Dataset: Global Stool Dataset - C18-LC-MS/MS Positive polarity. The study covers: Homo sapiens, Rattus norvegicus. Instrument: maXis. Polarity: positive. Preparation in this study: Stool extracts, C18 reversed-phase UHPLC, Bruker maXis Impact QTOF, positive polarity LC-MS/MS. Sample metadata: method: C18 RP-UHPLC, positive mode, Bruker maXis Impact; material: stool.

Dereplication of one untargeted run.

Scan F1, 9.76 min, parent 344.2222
344.2213 (34) (C21H30NO3+ precursor)
342.2920 (4)
259.1396 (5)
228.2355 (6)
159.0411 (5)
154.1237 (6)
149.0604 (5)
141.0646 (6)
136.0472 (12)
135.0442 (100) (C8H7O2+)
134.0677 (6)
133.0601 (8)
132.1003 (5)
131.0443 (4)
123.0449 (5)
121.0652 (4) (C8H9O+)
112.0726 (11)
105.0344 (5)
-> Ion formula C21H30NO3+; adduct and structure open. Confidence 0.98.

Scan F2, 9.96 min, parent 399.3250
399.3208 (33) (C27H43O2+ precursor)
359.2954 (68)
323.2732 (69) (C24H35+ (loss of C3H8O2))
215.1781 (34) (C16H23+)
203.1781 (37) (C15H23+)
187.1487 (43)
175.1469 (34) (C13H19+)
173.1319 (33) (C13H17+)
163.1479 (76) (C12H19+)
161.1305 (61)
159.1149 (39)
149.1318 (66) (C11H17+)
147.1171 (69) (C11H15+)
135.1166 (100) (C10H15+)
133.1002 (47) (C10H13+)
121.1005 (76) (C9H13+)
109.1016 (66) (C8H13+)
107.0855 (61) (C8H11+)
-> Ion formula C27H43O2+; adduct and structure open. Confidence 1.00.

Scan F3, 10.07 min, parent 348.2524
303.1883 (7)
257.1424 (11)
221.2166 (7)
204.1882 (9)
201.0957 (7)
189.1548 (7)
188.0683 (8)
167.0969 (7)
166.0863 (54) (C9H12NO2+)
163.0530 (8) (C13H7+)
149.0603 (12)
147.1232 (14)
131.0809 (8)
131.0479 (13) (C9H7O+)
121.0852 (18)
120.0805 (100) (C8H10N+)
107.0496 (7) (C7H7O+)
103.0538 (9) (C8H7+)
-> Ion formula C21H34NO3+; adduct and structure open. Confidence 0.99.

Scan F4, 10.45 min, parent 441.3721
257.2262 (40) (C19H29+)
229.1942 (68) (C17H25+)
221.1901 (48) (C15H25O+)
215.1777 (43) (C16H23+)
203.1795 (72) (C15H23+)
201.1638 (53) (C15H21+)
191.1793 (49) (C14H23+)
189.1657 (57)
177.1629 (47) (C13H21+)
175.1480 (56) (C13H19+)
165.0907 (100) (C10H13O2+)
163.1478 (88) (C12H19+)
161.1301 (100)
149.1307 (50)
147.1172 (47) (C11H15+)
135.1159 (52) (C10H15+)
133.1008 (70) (C10H13+)
121.0995 (58)
-> Ion formula C30H49O2+; adduct and structure open. Confidence 1.00.

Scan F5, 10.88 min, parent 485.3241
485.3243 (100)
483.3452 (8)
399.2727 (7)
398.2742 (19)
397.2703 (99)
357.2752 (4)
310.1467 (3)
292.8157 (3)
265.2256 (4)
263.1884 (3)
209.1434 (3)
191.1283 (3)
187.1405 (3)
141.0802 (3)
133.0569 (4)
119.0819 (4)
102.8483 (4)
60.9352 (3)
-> Ion formula C28H46NaO5+; adduct and structure open. This ion alone may not settle the call. Confidence 0.92.

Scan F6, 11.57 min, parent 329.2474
329.2469 (75) (C22H33O2+ precursor)
201.1626 (34) (C15H21+)
187.1485 (40) (C14H19+)
173.1322 (68) (C13H17+)
161.1303 (54)
159.1163 (53) (C12H15+)
157.0990 (42)
147.1163 (66) (C11H15+)
147.0786 (34)
145.1014 (84) (C11H13+)
133.1007 (62) (C10H13+)
131.0845 (100) (C10H11+)
121.1016 (60) (C9H13+)
119.0833 (78)
117.0684 (64)
107.0851 (43) (C8H11+)
105.0706 (60)
91.0541 (39) (C7H7+)
-> Ion formula C22H33O2+; adduct and structure open. Confidence 1.00.
